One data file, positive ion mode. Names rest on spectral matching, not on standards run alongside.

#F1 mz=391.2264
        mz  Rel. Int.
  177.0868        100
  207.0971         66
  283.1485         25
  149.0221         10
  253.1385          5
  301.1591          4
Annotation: Hexa(methoxymethyl)melamine, C15H30N6O6, [M+H]+, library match (level 2). SMILES N(COC)(COC)c1nc(N(COC)COC)nc(N(COC)COC)n1. Retention 3.3 min.
Peaks:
m/z 301.1591 C11H21N6O4+ (loss of C4H10O2)
m/z 207.0971 C8H11N6O+
m/z 177.0868 C7H9N6+

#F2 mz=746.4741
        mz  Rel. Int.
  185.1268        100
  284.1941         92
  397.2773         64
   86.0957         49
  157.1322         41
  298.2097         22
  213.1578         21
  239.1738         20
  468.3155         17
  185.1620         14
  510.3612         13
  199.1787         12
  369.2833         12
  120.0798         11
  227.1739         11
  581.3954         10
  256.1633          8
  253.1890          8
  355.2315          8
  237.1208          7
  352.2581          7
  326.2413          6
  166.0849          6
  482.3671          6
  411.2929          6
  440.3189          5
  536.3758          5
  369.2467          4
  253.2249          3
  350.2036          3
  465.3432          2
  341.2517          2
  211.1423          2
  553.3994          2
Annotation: Likely formula C38H63N7O8 ([M+H]+, ion C38H64N7O8+). Class: Polypeptides. Estimated probability 0.99. Retention 3.3 min.
Peaks:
m/z 581.3954 C29H53N6O6+
m/z 536.3758 C28H50N5O5+
m/z 510.3612 C26H48N5O5+
m/z 369.2833 C19H37N4O3+
m/z 369.2467 C18H33N4O4+
m/z 355.2315 C17H31N4O4+
m/z 326.2413 C17H32N3O3+
m/z 298.2097 C15H28N3O3+
m/z 284.1941 C14H26N3O3+
m/z 256.1633 C12H22N3O3+
m/z 253.1890 C14H25N2O2+
m/z 239.1738 C13H23N2O2+
m/z 237.1208 C12H17N2O3+
m/z 227.1739 C12H23N2O2+
m/z 213.1578 C11H21N2O2+
m/z 199.1787 C11H23N2O+
m/z 185.1268 C9H17N2O2+
m/z 166.0849 C9H12NO2+
m/z 157.1322 C8H17N2O+
m/z 120.0798 C8H10N+
m/z 86.0957 C5H12N+

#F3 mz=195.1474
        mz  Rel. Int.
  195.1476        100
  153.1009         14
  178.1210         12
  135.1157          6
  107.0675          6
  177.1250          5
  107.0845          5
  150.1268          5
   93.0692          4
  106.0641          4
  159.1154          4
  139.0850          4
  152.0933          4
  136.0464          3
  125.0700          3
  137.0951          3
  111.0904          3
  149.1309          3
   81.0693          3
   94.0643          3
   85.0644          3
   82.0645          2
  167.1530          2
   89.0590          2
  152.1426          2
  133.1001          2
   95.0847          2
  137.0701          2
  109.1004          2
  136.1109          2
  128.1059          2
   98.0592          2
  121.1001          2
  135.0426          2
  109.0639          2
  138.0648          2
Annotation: Composition C11H19N2O+; not identified further. Estimated probability 0.97. Retention 3.0 min.
Peaks:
m/z 195.1476 C11H19N2O+ (precursor)
m/z 178.1210 C11H16NO+ (loss of NH3)
m/z 167.1530 C10H19N2+ (loss of CO)
m/z 153.1009 C8H13N2O+ (loss of C3H6)
m/z 152.1426 C10H18N+ (loss of HNCO)
m/z 152.0933 C8H12N2O+•
m/z 150.1268 C10H16N+ (loss of CH3NO)
m/z 139.0850 C7H11N2O+ (loss of C4H8)
m/z 137.0951 C9H13O+ (loss of C2H6N2)
m/z 137.0701 C7H9N2O+ (loss of C4H10)
m/z 136.1109 C9H14N+ (loss of C2H5NO)
m/z 135.1157 C10H15+ (loss of CH4N2O)
m/z 133.1001 C10H13+ (loss of CH6N2O)
m/z 128.1059 C7H14NO+ (loss of C4H5N)
m/z 125.0700 C6H9N2O+ (loss of C5H10)
m/z 121.1001 C9H13+ (loss of C2H6N2O)
m/z 111.0904 C6H11N2+ (loss of C5H8O)
m/z 109.1004 C8H13+ (loss of C3H6N2O)
m/z 109.0639 C7H9O+ (loss of C4H10N2)
m/z 107.0845 C8H11+ (loss of C3H8N2O)
m/z 106.0641 C7H8N+ (loss of C4H11NO)
m/z 98.0592 C5H8NO+ (loss of C6H11N)
m/z 95.0847 C7H11+
m/z 94.0643 C6H8N+
m/z 93.0692 C7H9+
m/z 85.0644 C5H9O+
m/z 82.0645 C5H8N+
m/z 81.0693 C6H9+

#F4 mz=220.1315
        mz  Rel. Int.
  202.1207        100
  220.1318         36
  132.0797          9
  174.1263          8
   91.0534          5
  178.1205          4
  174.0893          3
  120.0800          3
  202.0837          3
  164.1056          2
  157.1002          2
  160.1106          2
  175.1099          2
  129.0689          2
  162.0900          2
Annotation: Likely formula C13H17NO2 ([M+H]+, ion C13H18NO2+). Estimated probability 0.90. Retention 3.0 min.
Peaks:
m/z 220.1318 C13H18NO2+ (precursor)
m/z 202.1207 C13H16NO+ (loss of H2O)
m/z 174.1263 C12H16N+ (loss of CH2O2)
m/z 132.0797 C9H10N+ (loss of C4H8O2)
m/z 91.0534 C7H7+

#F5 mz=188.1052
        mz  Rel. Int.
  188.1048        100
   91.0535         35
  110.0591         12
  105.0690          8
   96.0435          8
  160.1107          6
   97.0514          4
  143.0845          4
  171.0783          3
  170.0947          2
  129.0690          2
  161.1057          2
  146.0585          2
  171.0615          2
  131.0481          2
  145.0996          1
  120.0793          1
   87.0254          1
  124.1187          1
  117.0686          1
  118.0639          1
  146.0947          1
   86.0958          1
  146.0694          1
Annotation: Composition C12H14NO+; not identified further. Estimated probability 0.99. Retention 2.9 min.
Peaks:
m/z 188.1048 C12H14NO+ (precursor)
m/z 171.0783 C12H11O+ (loss of NH3)
m/z 170.0947 C12H12N+ (loss of H2O)
m/z 160.1107 C11H14N+ (loss of CO)
m/z 146.0585 C9H8NO+ (loss of C3H6)
m/z 143.0845 C11H11+ (loss of CH3NO)
m/z 131.0481 C9H7O+ (loss of C3H7N)
m/z 129.0690 C10H9+ (loss of C2H5NO)
m/z 110.0591 C6H8NO+ (loss of C6H6)
m/z 105.0690 C8H9+ (loss of C4H5NO)
m/z 96.0435 C5H6NO+ (loss of C7H8)
m/z 91.0535 C7H7+ (loss of C5H7NO)

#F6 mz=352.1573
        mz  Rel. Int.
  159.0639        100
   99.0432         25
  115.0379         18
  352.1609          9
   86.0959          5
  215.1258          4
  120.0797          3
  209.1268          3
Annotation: Likely formula C14H22O9 ([M+NH4]+, ion C14H26NO9+). Class: Carboxylic acids and derivatives. Estimated probability 0.98. Retention 2.9 min.
Chance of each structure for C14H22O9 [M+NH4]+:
COC(=O)CCC(=O)OCCOCCOC(=O)CCC(=O)OC (in silico), p=20%
CC(=O)OC(C)C(=O)OCCOCCOC(=O)C(C)OC(C)=O, p=7%
none of these, p=73%
Peaks:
m/z 352.1609 C14H26NO9+ (precursor)
m/z 159.0639 C7H11O4+
m/z 115.0379 C5H7O3+
m/z 99.0432 C5H7O2+

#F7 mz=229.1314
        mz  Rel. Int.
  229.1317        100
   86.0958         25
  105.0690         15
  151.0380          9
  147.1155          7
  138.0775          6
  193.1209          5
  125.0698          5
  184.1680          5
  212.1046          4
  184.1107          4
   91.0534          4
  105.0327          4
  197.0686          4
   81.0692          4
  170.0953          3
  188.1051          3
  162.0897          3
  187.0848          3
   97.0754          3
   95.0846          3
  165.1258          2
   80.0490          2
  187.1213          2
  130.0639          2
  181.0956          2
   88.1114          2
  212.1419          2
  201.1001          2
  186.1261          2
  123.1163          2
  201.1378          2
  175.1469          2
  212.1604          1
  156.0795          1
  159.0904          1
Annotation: Composition C14H17N2O+; not identified further. Estimated probability 0.99. Retention 3.0 min.
Peaks:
m/z 229.1317 C14H17N2O+ (precursor)
m/z 212.1046 C14H14NO+ (loss of NH3)
m/z 201.1378 C13H17N2+ (loss of CO)
m/z 201.1001 C12H13N2O+ (loss of C2H4)
m/z 188.1051 C12H14NO+ (loss of C2H3N)
m/z 187.1213 C12H15N2+ (loss of C2H2O)
m/z 187.0848 C11H11N2O+ (loss of C3H6)
m/z 186.1261 C13H16N+ (loss of HNCO)
m/z 184.1107 C13H14N+ (loss of CH3NO)
m/z 170.0953 C12H12N+ (loss of C2H5NO)
m/z 162.0897 C10H12NO+ (loss of C4H5N)
m/z 159.0904 C10H11N2+ (loss of C4H6O)
m/z 156.0795 C11H10N+ (loss of C3H7NO)
m/z 147.1155 C11H15+ (loss of C3H2N2O)
m/z 138.0775 C7H10N2O+•
m/z 130.0639 C9H8N+ (loss of C5H9NO)
m/z 125.0698 C6H9N2O+
m/z 105.0690 C8H9+
m/z 105.0327 C7H5O+
m/z 97.0754 C5H9N2+
m/z 95.0846 C7H11+
m/z 91.0534 C7H7+
m/z 86.0958 C5H12N+
m/z 81.0692 C6H9+
m/z 80.0490 C5H6N+

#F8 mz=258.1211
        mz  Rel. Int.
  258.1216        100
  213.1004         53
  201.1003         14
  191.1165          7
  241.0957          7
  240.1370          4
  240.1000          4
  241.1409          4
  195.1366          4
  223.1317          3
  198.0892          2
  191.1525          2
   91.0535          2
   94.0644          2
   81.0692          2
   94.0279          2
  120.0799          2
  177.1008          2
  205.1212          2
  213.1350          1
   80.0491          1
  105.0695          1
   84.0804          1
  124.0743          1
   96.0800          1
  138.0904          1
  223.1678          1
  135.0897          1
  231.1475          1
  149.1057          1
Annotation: Composition C14H16N3O2+; not identified further. Estimated probability 0.99. Retention 3.1 min.
Peaks:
m/z 258.1216 C14H16N3O2+ (precursor)
m/z 241.0957 C14H13N2O2+ (loss of NH3)
m/z 213.1004 C13H13N2O+ (loss of CH3NO)
m/z 201.1003 C12H13N2O+ (loss of C2H3NO)
m/z 191.1165 C11H15N2O+ (loss of C3HNO)

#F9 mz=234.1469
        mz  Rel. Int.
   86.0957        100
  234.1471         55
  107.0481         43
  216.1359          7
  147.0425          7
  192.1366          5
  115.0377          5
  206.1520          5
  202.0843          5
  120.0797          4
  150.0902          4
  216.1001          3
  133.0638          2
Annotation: Composition C14H20NO2+; not identified further. Estimated probability 1.00. Retention 3.4 min.
Peaks:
m/z 234.1471 C14H20NO2+ (precursor)
m/z 216.1359 C14H18NO+ (loss of H2O)
m/z 206.1520 C13H20NO+ (loss of CO)
m/z 192.1366 C12H18NO+ (loss of C2H2O)
m/z 147.0425 C9H7O2+ (loss of C5H13N)
m/z 107.0481 C7H7O+
m/z 86.0957 C5H12N+

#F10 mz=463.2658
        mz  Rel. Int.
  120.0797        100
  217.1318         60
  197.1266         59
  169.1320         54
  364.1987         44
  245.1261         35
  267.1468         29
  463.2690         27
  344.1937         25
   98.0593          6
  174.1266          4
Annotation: Composition C27H35N4O3+; not identified further. Estimated probability 0.98. Retention 3.4 min.
Chance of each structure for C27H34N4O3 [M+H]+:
CC(C)C(N)C(=O)N1CCCC1C(=O)NC(Cc1ccccc1)C(=O)N1CCc2ccccc21 (in silico), p=15%
none of these, p=85%
Peaks:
m/z 463.2690 C27H35N4O3+ (precursor)
m/z 364.1987 C22H26N3O2+ (loss of C5H9NO)
m/z 344.1937 C19H26N3O3+
m/z 267.1468 C17H19N2O+
m/z 245.1261 C14H17N2O2+
m/z 217.1318 C13H17N2O+
m/z 197.1266 C10H17N2O2+
m/z 169.1320 C9H17N2O+
m/z 120.0797 C8H10N+
m/z 98.0593 C5H8NO+

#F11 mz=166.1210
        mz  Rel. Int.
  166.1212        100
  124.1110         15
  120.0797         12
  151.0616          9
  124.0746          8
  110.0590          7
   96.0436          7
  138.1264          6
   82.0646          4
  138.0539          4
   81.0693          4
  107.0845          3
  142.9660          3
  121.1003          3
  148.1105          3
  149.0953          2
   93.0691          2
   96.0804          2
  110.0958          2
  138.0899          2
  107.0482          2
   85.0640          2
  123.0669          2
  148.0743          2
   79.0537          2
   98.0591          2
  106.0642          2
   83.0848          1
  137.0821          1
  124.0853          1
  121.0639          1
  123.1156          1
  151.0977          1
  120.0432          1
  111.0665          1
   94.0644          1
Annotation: Composition C10H16NO+; not identified further. Estimated probability 0.99. Retention 3.1 min.
Peaks:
m/z 166.1212 C10H16NO+ (precursor)
m/z 149.0953 C10H13O+ (loss of NH3)
m/z 148.1105 C10H14N+ (loss of H2O)
m/z 138.1264 C9H16N+ (loss of CO)
m/z 138.0899 C8H12NO+ (loss of C2H4)
m/z 124.1110 C8H14N+ (loss of C2H2O)
m/z 124.0746 C7H10NO+ (loss of C3H6)
m/z 123.1156 C9H15+ (loss of HNCO)
m/z 123.0669 C7H9NO+•
m/z 121.1003 C9H13+ (loss of CH3NO)
m/z 121.0639 C8H9O+ (loss of C2H7N)
m/z 120.0797 C8H10N+ (loss of C2H6O)
m/z 110.0958 C7H12N+ (loss of C3H4O)
m/z 110.0590 C6H8NO+ (loss of C4H8)
m/z 107.0845 C8H11+ (loss of C2H5NO)
m/z 107.0482 C7H7O+ (loss of C3H9N)
m/z 106.0642 C7H8N+ (loss of C3H8O)
m/z 98.0591 C5H8NO+ (loss of C5H8)
m/z 96.0804 C6H10N+ (loss of C4H6O)
m/z 96.0436 C5H6NO+ (loss of C5H10)
m/z 94.0644 C6H8N+ (loss of C4H8O)
m/z 93.0691 C7H9+ (loss of C3H7NO)
m/z 85.0640 C5H9O+ (loss of C5H7N)
m/z 83.0848 C6H11+ (loss of C4H5NO)
m/z 82.0646 C5H8N+ (loss of C5H8O)
m/z 81.0693 C6H9+ (loss of C4H7NO)
m/z 79.0537 C6H7+ (loss of C4H9NO)

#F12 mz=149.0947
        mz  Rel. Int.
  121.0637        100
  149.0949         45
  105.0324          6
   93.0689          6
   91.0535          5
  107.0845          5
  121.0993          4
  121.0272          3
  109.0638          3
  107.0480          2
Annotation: Composition C10H13O+; not identified further. Estimated probability 1.00. Retention 3.4 min.
Peaks:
m/z 149.0949 C10H13O+ (precursor)
m/z 121.0637 C8H9O+ (loss of C2H4)
m/z 107.0845 C8H11+ (loss of C2H2O)
m/z 105.0324 C7H5O+ (loss of C3H8)
m/z 93.0689 C7H9+ (loss of C3H4O)
m/z 91.0535 C7H7+ (loss of C3H6O)

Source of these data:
Species: Homo sapiens
Instrument: Q Exactive
Clinical group: no disease reported
Method: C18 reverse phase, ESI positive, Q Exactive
Material: tooth powder
Extract: methanol-water (1:1)
Title: phase2 1000 teeth
